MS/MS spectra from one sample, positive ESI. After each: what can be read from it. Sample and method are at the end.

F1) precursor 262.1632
big peaks (> 25 %): 262.163 [C12H24NO5+ (precursor)], 184.132 [C10H18NO2+ loss of C2H6O3]
mid-size peaks (5–25 %): 226.146 [C12H20NO3+ loss of 2 H2O], 182.156 [C11H20NO+ loss of CH4O4], 244.157 [C12H22NO4+ loss of H2O], 166.121
small peaks (≤ 5 %): 202.143 [C10H20NO3+ loss of C2H4O2], 185.136, 191.107 [C12H15O2+ loss of H9NO3], 184.089, 167.125, 227.147, 245.074, 163.109, 215.028
Annotation: Ion C12H24NO5+, likely [M+H]+ of C12H23NO5; structure open. RT 2.2 min.

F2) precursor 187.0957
big peaks (> 25 %): 187.096 [C9H15O4+ (precursor)], 123.080 [C8H11O+ loss of CH2O2 + H2O]
mid-size peaks (5–25 %): 169.084 [C9H13O3+ loss of H2O], 95.086 [C7H11+ loss of C2H4O4], 151.076 [C9H11O2+ loss of 2 H2O], 141.091 [C8H13O2+ loss of CH2O2], 159.101 [C8H15O3+ loss of CO]
small peaks (≤ 5 %): 170.089, 96.092, 160.103, 159.081, 124.083, 153.086, 140.940, 105.064, 104.071, 91.044, 121.061
Annotation: Ion C9H15O4+, likely [M+H]+ of C9H14O4; structure open. RT 2.4 min.

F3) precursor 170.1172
big peaks (> 25 %): 170.117 [C9H16NO2+ (precursor)]
mid-size peaks (5–25 %): 125.095 [C8H13O+ loss of CH3NO], 153.093, 123.082 [C8H11O+ loss of CH5NO], 135.080 [C9H11O+ loss of H2O + NH3], 97.104, 142.119, 107.082, 93.070 [C7H9+ loss of C2H7NO2], 109.102 [C8H13+ loss of CH3NO2], 124.106, 123.121, 111.082 [C7H11O+ loss of C2H5NO]
small peaks (≤ 5 %): 85.064 [C5H9O+ loss of C4H7NO], 109.071, 101.081, 154.105, 124.083
Annotation: The ion is C9H16NO2+. RT 2.5 min.

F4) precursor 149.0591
big peaks (> 25 %): 149.058 [C9H9O2+ (precursor)]
mid-size peaks (5–25 %): 105.034 [C7H5O+ loss of C2H4O]
small peaks (≤ 5 %): 146.045, 105.069 [C8H9+ loss of CO2], 104.990, 103.055 [C8H7+ loss of CH2O2], 133.062
Annotation: Ion C9H9O2+, likely [M+H]+ of C9H8O2; structure open. RT 2.6 min.
Structure candidates for C9H8O2 [M+H]+, most likely first: Cinnamic acid, O=C(O)C=Cc1ccccc1 (0.28); Vinyl benzoate, C=COC(=O)c1ccccc1 (0.12); other (0.60)

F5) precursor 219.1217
big peaks (> 25 %): 173.115 [C9H17O3+ loss of CH2O2]
mid-size peaks (5–25 %): 201.109, 155.106 [C9H15O2+ loss of CH2O2 + H2O], 109.101 [C8H13+], 174.122
small peaks (≤ 5 %): 174.103, 183.098
Annotation: Ion C10H19O5+, likely [M+H]+ of C10H18O5; structure open. RT 2.8 min.
Structure candidates for C10H18O5 [M+H]+, most likely first: 2-Hydroxydecanedioic acid, O=C(O)CCCCCCCC(O)C(=O)O (0.29); other (0.71)

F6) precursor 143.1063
big peaks (> 25 %): 125.095 [C8H13O+ loss of H2O], 143.105 [C8H15O2+ (precursor)], 97.101 [C7H13+ loss of CH2O2]
mid-size peaks (5–25 %): 97.073, 83.088
small peaks (≤ 5 %): 98.108, 107.088
Annotation: Ion C8H15O2+, likely [M+H]+ of C8H14O2; structure open. Class: Lactones. RT 3.1 min.
Structure candidates for C8H14O2 [M+H]+, most likely first: CCCC1CCCC(=O)O1 (0.29); gamma-Octanolactone, CCCCC1CCC(=O)O1 (0.12); other (0.59)

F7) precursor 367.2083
big peaks (> 25 %): 195.098 [C9H16NaO3+], 365.136, 367.207 [C18H32NaO6+ (precursor)]
mid-size peaks (5–25 %): 196.099, 365.181
Annotation: The ion is C18H32NaO6+. Another ion of the same compound would help confirm this. RT 3.3 min.

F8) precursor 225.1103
big peaks (> 25 %): 225.110 [C12H17O4+ (precursor)], 133.101 [C10H13+ loss of C2H4O4]
mid-size peaks (5–25 %): 179.106 [C11H15O2+ loss of CH2O2], 189.090 [C12H13O2+ loss of 2 H2O], 161.095 [C11H13O+ loss of CH2O2 + H2O], 197.118 [C11H17O3+ loss of CO], 207.101 [C12H15O3+ loss of H2O], 99.010, 151.111 [C10H15O+ loss of C2H2O3], 109.029 [C6H5O2+], 109.100 [C8H13+]
small peaks (≤ 5 %): 93.071 [C7H9+], 139.074, 105.070 [C8H9+], 127.039 [C6H7O3+ loss of C6H10O], 165.090 [C10H13O2+ loss of C2H4O2], 107.050 [C7H7O+], 134.107
Annotation: The ion is C12H17O4+. RT 3.5 min.

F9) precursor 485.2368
big peaks (> 25 %): 243.120 [C12H19O5+], 225.112 [C12H17O4+]
mid-size peaks (5–25 %): 179.105 [C11H15O2+], 244.125, 207.103 [C12H15O3+], 226.114, 133.103 [C10H13+], 161.096 [C11H13O+], 197.116 [C11H17O3+], 483.200
small peaks (≤ 5 %): 483.248
Annotation: The ion is C24H37O10+. Another ion of the same compound would help confirm this. RT 3.5 min.

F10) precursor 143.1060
big peaks (> 25 %): 143.105 [C8H15O2+ (precursor)], 125.095 [C8H13O+ loss of H2O], 97.104
mid-size peaks (5–25 %): 107.085 [C8H11+ loss of 2 H2O]
Annotation: Ion C8H15O2+, likely [M+H]+ of C8H14O2; structure open. RT 4.1 min.
Structure candidates for C8H14O2 [M+H]+, most likely first: CCCC1CCCC(=O)O1 (0.11); 2-hydroxy-2,5,5-trimethylcyclopentan-1-one, CC1(C)CCC(C)(O)C1=O (0.04); gamma-Octanolactone, CCCCC1CCC(=O)O1 (0.03); 3,6-Octanedione, CCC(=O)CCC(=O)CC (0.03); other (0.79)

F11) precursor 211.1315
big peaks (> 25 %): 211.132 [C12H19O3+ (precursor)], 193.122 [C12H17O2+ loss of H2O], 149.060 [C9H9O2+ loss of C3H10O]
mid-size peaks (5–25 %): 105.035 [C7H5O+]
small peaks (≤ 5 %): 111.083, 150.064, 194.130, 175.108, 133.100 [C10H13+ loss of C2H6O3], 157.103 [C12H13+ loss of 3 H2O], 195.135, 81.036, 147.118 [C11H15+ loss of CH2O2 + H2O], 149.095 [C10H13O+ loss of C2H6O2], 95.049 [C6H7O+], 83.087 [C6H11+]
Annotation: The ion is C12H19O3+. RT 4.4 min.

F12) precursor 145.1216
big peaks (> 25 %): 145.123 [C8H17O2+ (precursor)], 89.061
mid-size peaks (5–25 %): 103.054, 125.099, 103.067, 109.101 [C8H13+ loss of 2 H2O]
small peaks (≤ 5 %): 83.087 [C6H11+ loss of C2H6O2], 87.036, 80.990, 83.052, 127.113 [C8H15O+ loss of H2O]
Annotation: Ion C8H17O2+, likely [M+H]+ of C8H16O2; structure open. RT 4.6 min.
Structure candidates for C8H16O2 [M+H]+, most likely first: octanoate, CCCCCCCC(=O)O (0.46); Hexyl acetate, CCCCCCOC(C)=O (0.13); Isobutyl butyrate, CCCC(=O)OCC(C)C (0.09); other (0.32)

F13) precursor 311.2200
big peaks (> 25 %): 293.211 [C18H29O3+ loss of H2O], 275.199 [C18H27O2+ loss of 2 H2O], 189.111 [C9H17O4+]
mid-size peaks (5–25 %): 294.210, 309.209, 311.217, 93.070 [C7H9+], 276.202, 107.085 [C8H11+], 173.128, 291.188, 125.094, 191.138, 171.098, 149.094, 257.188 [C18H25O+ loss of 3 H2O], 95.085 [C7H11+], 277.205
Annotation: The ion is C18H31O4+. RT 4.8 min.

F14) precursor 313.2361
big peaks (> 25 %): 277.214 [C18H29O2+ loss of 2 H2O], 149.058 [C9H9O2+], 165.126 [C11H17O+], 183.136, 185.118 [C10H17O3+], 295.227 [C18H31O3+ loss of H2O]
mid-size peaks (5–25 %): 278.216, 151.112 [C10H15O+], 147.115 [C11H15+], 259.201, 163.113 [C11H15O+], 189.114, 123.118 [C9H15+], 166.130, 121.100 [C9H13+], 296.233, 203.125, 93.069 [C7H9+]
Annotation: The ion is C18H33O4+. RT 5.1 min.

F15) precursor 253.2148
big peaks (> 25 %): 235.205 [C16H27O+ loss of H2O], 217.194 [C16H25+ loss of 2 H2O], 253.216 [C16H29O2+ (precursor)]
mid-size peaks (5–25 %): 111.117 [C8H15+], 97.101 [C7H13+], 95.085 [C7H11+], 236.205, 193.192, 165.132, 151.148 [C11H19+], 133.100 [C10H13+], 161.131, 218.196, 125.136, 153.126 [C10H17O+], 137.095 [C9H13O+], 157.124 [C9H17O2+ loss of C7H12], 83.087 [C6H11+]
Annotation: The ion is C16H29O2+. RT 5.5 min.

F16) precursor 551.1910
big peaks (> 25 %): 149.059 [C9H9O2+], 193.085 [C11H13O3+]
mid-size peaks (5–25 %): 341.098, 271.224, 150.062, 194.085, 105.035 [C7H5O+], 253.219, 533.457, 342.103
Annotation: Ion C30H31O10+, likely [M+H]+ of C30H30O10; structure open. RT 6.0 min.
Structure candidates for C30H30O10 [M+H]+, most likely first: O=C(OCCOCCOC(=O)c1ccccc1C(=O)OCCOCCOC(=O)c1ccccc1)c1ccccc1 (in silico) (0.22); other (0.78)

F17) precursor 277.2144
big peaks (> 25 %): 277.215 [C18H29O2+ (precursor)], 179.142 [C12H19O+ loss of C6H10O]
mid-size peaks (5–25 %): 93.070 [C7H9+], 121.101 [C9H13+], 107.086 [C8H11+], 135.115, 161.135, 95.088, 99.077, 91.053 [C7H7+]
small peaks (≤ 5 %): 149.131 [C11H17+], 180.148, 195.138 [C12H19O2+ loss of C6H10], 235.167 [C15H23O2+ loss of C3H6], 123.116 [C9H15+], 177.126 [C12H17O+], 167.109, 259.205 [C18H27O+ loss of H2O]
Annotation: The ion is C18H29O2+. RT 6.1 min.

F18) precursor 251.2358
big peaks (> 25 %): 251.236 [C17H31O+ (precursor)], 169.158 [C11H21O+ loss of C6H10]
mid-size peaks (5–25 %): 153.126 [C10H17O+ loss of C7H14], 95.086 [C7H11+], 109.103 [C8H13+]
small peaks (≤ 5 %): 233.228 [C17H29+ loss of H2O], 135.114, 111.119, 121.103 [C9H13+], 183.171, 119.089, 181.148, 139.115, 123.127, 125.084, 149.116, 114.101, 96.087
Annotation: The ion is C17H31O+. RT 6.4 min.

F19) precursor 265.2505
big peaks (> 25 %): 265.250 [C18H33O+ (precursor)], 247.240 [C18H31+ loss of H2O]
mid-size peaks (5–25 %): 109.100 [C8H13+], 135.116 [C10H15+], 121.096, 95.083, 248.240
small peaks (≤ 5 %): 93.066, 107.086 [C8H11+], 97.098, 163.147 [C12H19+], 247.203, 149.134 [C11H17+], 151.147 [C11H19+], 137.134 [C10H17+], 97.062, 191.175, 246.226
Annotation: The ion is C18H33O+. RT 6.5 min.

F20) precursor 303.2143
big peaks (> 25 %): 145.085 [C7H13O3+]
mid-size peaks (5–25 %): 89.024 [C3H5O3+], 201.148 [C11H21O3+], 146.089
Annotation: Ion C16H31O5+, likely [M+H]+ of C16H30O5; structure open. RT 6.7 min.
Structure candidates for C16H30O5 [M+H]+, most likely first: dibutyl 2-butoxybutanedioate, CCCCOC(=O)CC(OCCCC)C(=O)OCCCC (0.50); bis(2-methylpropyl) 2-(2-methylpropoxy)butanedioate, CC(C)COC(=O)CC(OCC(C)C)C(=O)OCC(C)C (0.15); other (0.35)

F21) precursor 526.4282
big peaks (> 25 %): 526.430 [C27H60NO8+ (precursor)], 509.405 [C27H57O8+ loss of NH3]
mid-size peaks (5–25 %): 510.408, 327.198 [C14H31O8+], 133.082, 511.405, 177.108, 89.060, 315.288, 221.132
small peaks (≤ 5 %): 283.184, 524.386, 215.129 [C11H19O4+], 321.271, 510.338, 245.138 [C12H21O5+], 97.102 [C7H13+], 213.145
Annotation: Ion C27H60NO8+, likely [M+NH4]+ of C27H56O8; structure open. RT 6.8 min.
Structure candidates for C27H56O8 [M+NH4]+, most likely first: CC(C)CCCCCCCCCCOCCOCCOCCOCCOCCOCCOCCO (0.15); CCCCCCCCCCCCCOCCOCCOCCOCCOCCOCCOCCO (0.13); other (0.72)

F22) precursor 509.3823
big peaks (> 25 %): 229.143 [C12H21O4+], 321.276 [C21H37O2+]
mid-size peaks (5–25 %): 491.374 [C30H51O5+ loss of H2O], 230.145, 507.369, 322.284, 506.337
small peaks (≤ 5 %): 293.213 [C18H29O3+]
Annotation: Ion C30H53O6+, likely [M+H]+ of C30H52O6; structure open. RT 7.3 min.

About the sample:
Organism or sample type: Homo sapiens
Instrument: maXis
Study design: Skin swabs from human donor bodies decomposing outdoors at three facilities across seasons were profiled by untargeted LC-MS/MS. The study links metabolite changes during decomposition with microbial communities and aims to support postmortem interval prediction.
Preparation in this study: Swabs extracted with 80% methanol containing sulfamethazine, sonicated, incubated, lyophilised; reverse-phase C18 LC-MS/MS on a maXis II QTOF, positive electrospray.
Run details: clinical group: deceased; extract: 80% methanol; method: reverse phase C18, positive ESI, maXis II; material: skin swab; treatment: decomposition of donor body outdoors
Study: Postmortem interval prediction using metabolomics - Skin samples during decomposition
